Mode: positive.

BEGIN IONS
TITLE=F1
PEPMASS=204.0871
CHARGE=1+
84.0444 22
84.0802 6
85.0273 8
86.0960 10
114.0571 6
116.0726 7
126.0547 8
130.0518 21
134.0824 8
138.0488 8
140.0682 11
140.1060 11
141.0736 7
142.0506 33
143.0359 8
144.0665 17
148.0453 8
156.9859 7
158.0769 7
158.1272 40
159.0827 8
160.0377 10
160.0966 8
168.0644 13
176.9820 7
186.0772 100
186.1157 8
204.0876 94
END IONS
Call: Composition C8H14NO5+; not identified further. Eluted at 23 s.

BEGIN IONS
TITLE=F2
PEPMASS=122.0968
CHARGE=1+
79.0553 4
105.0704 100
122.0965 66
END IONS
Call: Composition C8H12N+; not identified further. Class: Benzene and substituted derivatives. Eluted at 97 s.

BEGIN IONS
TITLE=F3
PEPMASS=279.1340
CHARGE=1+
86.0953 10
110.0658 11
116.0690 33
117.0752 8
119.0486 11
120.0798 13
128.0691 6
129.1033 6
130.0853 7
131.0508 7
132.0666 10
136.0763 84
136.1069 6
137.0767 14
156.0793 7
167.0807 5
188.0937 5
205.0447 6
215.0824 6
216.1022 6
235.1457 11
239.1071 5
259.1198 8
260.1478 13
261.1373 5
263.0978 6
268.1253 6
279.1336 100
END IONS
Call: Ion C14H19N2O4+, likely [M+H]+ of C14H18N2O4; structure open. Class: Carboxylic acids and derivatives. Eluted at 102 s.

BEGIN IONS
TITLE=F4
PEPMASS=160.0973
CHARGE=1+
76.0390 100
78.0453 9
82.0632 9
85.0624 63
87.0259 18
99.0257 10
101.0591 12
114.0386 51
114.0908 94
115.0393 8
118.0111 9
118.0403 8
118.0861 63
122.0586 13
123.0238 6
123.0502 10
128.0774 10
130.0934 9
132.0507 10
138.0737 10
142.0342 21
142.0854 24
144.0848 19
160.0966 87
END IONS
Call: Composition C7H14NO3+; not identified further. Class: Carboxylic acids and derivatives. Eluted at 110 s.

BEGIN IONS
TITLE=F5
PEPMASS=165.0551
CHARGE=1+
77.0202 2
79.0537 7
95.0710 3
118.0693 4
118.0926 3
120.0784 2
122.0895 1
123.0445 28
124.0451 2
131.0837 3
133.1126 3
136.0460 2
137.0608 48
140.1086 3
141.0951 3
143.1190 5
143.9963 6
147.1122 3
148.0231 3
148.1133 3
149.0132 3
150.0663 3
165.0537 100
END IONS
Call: Composition C9H9O3+; not identified further. Eluted at 113 s.

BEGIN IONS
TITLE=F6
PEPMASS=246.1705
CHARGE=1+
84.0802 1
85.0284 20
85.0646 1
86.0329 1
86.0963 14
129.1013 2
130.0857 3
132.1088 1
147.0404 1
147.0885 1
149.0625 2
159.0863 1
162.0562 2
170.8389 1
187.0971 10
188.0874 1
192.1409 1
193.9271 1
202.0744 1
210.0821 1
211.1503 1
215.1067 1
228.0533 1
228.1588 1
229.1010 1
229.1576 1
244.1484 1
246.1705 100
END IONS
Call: Composition C12H24NO4+; not identified further. Eluted at 123 s.

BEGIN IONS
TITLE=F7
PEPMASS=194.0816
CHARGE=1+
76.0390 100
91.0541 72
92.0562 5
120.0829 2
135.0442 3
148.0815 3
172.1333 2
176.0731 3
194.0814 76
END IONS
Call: C10H11NO3, seen as [M+H]+. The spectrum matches Phenylacetylglycine, O=C(O)CNC(=O)Cc1ccccc1 (MSI level 2). Class: Organic acids and derivatives / Carboxylic acids and derivatives. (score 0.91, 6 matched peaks). Eluted at 130 s.

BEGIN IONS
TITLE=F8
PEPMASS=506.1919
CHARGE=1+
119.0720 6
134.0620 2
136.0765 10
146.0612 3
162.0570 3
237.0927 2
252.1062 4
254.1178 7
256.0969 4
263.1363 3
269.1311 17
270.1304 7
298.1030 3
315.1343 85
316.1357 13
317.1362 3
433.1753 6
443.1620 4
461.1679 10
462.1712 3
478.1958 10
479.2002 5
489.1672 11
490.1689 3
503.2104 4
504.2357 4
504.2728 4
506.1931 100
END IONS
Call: Ion C27H28N3O7+, likely [M+H]+ of C27H27N3O7; structure open. Class: Carboxylic acids and derivatives. Eluted at 136 s.
Ranked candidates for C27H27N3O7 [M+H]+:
  NC1Cc2ccc(O)c(c2)Oc2ccc(cc2)CC(C(=O)O)NC(=O)C(Cc2ccc(O)cc2)NC1=O (in silico) 0.14
  NC1Cc2ccc(cc2)Oc2cc(ccc2O)CC(C(=O)O)N=C(O)C(Cc2ccc(O)cc2)N=C1O (in silico) 0.03
  none of these 0.83

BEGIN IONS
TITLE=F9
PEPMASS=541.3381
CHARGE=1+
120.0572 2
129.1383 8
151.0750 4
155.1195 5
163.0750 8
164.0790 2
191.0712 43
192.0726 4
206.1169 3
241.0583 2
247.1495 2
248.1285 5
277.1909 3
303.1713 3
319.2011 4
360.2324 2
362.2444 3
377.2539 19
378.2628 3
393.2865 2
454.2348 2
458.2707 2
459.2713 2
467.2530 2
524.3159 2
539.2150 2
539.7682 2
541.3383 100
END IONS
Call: Ion C30H45N4O5+, likely [M+H]+ of C30H44N4O5; structure open. Eluted at 143 s.

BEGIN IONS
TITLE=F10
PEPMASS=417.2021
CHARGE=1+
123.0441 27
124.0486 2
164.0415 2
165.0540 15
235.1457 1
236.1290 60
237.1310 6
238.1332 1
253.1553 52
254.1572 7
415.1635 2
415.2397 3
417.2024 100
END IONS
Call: Ion C22H29N2O6+, likely [M+H]+ of C22H28N2O6; structure open. Eluted at 154 s.
Ranked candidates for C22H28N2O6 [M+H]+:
  O=C(CCc1ccc(O)c(O)c1)NCCCCNC(=O)CCc1ccc(O)c(O)c1 (in silico) 0.21
  O=C(CCc1ccc(O)cc1O)NCCCCNC(=O)CCc1ccc(O)cc1O 0.04
  none of these 0.75

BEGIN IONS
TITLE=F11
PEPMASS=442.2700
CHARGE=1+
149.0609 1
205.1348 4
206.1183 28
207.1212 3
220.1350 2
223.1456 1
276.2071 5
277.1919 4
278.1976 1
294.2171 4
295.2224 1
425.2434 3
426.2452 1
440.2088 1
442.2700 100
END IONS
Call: Ion C25H36N3O4+, likely [M+H]+ of C25H35N3O4; structure open. Class: Phenols. Eluted at 156 s.
Ranked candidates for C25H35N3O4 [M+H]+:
  NCCCCN(CCCNC(=O)CCc1ccc(O)cc1)C(=O)CCc1ccc(O)cc1 (in silico) 0.11
  O=C(CCc1ccc(O)cc1)NCCCCNCCCNC(=O)CCc1ccc(O)cc1 (in silico) 0.05
  none of these 0.84

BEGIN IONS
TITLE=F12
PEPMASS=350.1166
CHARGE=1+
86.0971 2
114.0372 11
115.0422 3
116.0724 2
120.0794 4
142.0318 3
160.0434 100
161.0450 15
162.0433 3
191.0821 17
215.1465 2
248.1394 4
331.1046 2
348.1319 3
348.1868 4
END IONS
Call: Ion C16H20N3O4S+, likely [M+H]+ of C16H19N3O4S; structure open. Eluted at 168 s.
Ranked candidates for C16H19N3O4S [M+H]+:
  Ampicillin, CC1(C)SC2C(NC(=O)C(N)c3ccccc3)C(=O)N2C1C(=O)O 0.30
  CC1(C)SC(C2NC(=O)C(c3ccccc3)NC2=O)NC1C(=O)O 0.13
  none of these 0.57

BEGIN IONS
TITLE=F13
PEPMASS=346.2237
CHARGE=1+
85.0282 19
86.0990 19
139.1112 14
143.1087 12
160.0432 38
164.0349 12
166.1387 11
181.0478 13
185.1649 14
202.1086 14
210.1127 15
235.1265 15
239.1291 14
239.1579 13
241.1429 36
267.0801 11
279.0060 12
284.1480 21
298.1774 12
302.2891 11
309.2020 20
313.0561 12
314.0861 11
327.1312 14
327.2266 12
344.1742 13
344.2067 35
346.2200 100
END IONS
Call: acylcarnitine; CAR 10:1;O2; C17H31NO6; [M+H]+. Eluted at 177 s.

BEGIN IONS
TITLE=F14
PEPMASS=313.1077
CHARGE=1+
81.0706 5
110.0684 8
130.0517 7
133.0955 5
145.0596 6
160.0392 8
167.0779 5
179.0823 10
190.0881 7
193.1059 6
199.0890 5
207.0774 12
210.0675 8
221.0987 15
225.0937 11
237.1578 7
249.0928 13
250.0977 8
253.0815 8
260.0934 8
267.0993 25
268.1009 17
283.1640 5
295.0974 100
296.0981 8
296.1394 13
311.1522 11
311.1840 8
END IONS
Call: Composition C18H17O5+; not identified further. Eluted at 199 s.

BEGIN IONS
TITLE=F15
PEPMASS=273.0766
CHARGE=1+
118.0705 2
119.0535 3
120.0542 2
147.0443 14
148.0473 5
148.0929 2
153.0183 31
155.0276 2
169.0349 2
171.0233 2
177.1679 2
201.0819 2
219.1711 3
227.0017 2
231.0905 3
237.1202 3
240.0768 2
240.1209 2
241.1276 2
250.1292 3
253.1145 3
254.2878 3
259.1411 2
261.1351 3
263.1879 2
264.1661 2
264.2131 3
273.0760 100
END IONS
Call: Composition C15H13O5+; not identified further. Eluted at 252 s.
Ranked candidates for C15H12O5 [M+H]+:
  Naringenin chalcone, O=C(C=Cc1ccc(O)cc1)c1c(O)cc(O)cc1O 0.08
  naringenin, O=C1CC(c2ccc(O)cc2)Oc2cc(O)cc(O)c21 0.05
  none of these 0.87

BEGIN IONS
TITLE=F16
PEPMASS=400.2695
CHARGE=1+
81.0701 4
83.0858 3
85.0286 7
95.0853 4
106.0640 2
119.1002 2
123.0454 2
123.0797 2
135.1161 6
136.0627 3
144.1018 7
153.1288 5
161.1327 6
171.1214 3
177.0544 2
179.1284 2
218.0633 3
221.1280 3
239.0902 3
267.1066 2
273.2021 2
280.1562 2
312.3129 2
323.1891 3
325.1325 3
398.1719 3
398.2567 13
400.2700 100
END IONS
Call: [M+H]+ of CAR 14:2;O2, C21H37NO6 (rule-based lipid annotation). Only the carbons, unsaturation and extra oxygens of the chain are known. Eluted at 255 s.

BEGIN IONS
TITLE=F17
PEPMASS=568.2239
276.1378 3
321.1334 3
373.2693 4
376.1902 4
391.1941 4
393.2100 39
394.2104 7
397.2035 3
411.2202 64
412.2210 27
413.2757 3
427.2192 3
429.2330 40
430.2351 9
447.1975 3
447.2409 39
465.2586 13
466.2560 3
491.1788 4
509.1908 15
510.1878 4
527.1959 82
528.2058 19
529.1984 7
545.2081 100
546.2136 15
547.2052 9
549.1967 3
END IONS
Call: Unassigned. Eluted at 279 s.

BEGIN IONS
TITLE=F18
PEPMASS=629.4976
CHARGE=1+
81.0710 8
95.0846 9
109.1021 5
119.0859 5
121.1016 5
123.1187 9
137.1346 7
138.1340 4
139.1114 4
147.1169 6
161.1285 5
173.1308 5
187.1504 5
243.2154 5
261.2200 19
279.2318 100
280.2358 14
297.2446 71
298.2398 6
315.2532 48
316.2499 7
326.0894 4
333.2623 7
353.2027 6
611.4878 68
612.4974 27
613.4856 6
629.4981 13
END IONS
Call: Composition C36H69O8+; not identified further. Eluted at 365 s.

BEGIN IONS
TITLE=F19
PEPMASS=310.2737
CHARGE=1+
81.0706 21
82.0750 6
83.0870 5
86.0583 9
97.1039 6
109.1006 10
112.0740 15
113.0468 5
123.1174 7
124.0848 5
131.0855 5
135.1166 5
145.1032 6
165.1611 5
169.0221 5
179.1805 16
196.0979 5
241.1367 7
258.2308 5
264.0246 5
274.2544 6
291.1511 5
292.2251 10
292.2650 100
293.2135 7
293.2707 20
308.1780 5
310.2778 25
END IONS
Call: Composition C19H36NO2+; not identified further. Eluted at 392 s.

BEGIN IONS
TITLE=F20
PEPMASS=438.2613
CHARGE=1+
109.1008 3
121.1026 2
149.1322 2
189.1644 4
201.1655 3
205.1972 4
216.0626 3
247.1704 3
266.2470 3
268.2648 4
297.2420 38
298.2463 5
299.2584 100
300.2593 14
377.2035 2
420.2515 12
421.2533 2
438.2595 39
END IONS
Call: lysophosphatidylethanolamine; LPE 15:1; C20H40NO7P; [M+H]+. The chain is known only by its carbons and double bonds. Eluted at 401 s.

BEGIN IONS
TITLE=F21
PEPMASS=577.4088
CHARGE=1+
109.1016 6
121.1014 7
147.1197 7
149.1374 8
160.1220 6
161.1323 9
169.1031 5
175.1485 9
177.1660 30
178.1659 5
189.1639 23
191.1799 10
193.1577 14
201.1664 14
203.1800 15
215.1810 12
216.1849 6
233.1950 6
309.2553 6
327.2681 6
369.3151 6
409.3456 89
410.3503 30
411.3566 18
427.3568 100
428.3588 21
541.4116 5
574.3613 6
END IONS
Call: Composition C34H57O7+; not identified further. Eluted at 411 s.

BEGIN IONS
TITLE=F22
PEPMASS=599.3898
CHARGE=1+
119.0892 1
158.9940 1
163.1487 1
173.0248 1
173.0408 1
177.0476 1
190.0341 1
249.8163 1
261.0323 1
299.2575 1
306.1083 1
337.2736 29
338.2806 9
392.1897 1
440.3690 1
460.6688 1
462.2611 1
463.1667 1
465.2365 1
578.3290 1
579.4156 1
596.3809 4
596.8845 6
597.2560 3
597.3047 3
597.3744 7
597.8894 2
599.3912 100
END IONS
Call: Composition C34H56NaO7+; not identified further. This ion alone may not settle the call. Eluted at 412 s.

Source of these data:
Species: Mus musculus
Acquired on: maXis
Preparation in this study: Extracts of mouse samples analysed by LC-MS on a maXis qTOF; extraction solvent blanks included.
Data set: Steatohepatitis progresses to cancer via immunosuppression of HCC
Tags: HCC, NAFLD, NASH
Accession: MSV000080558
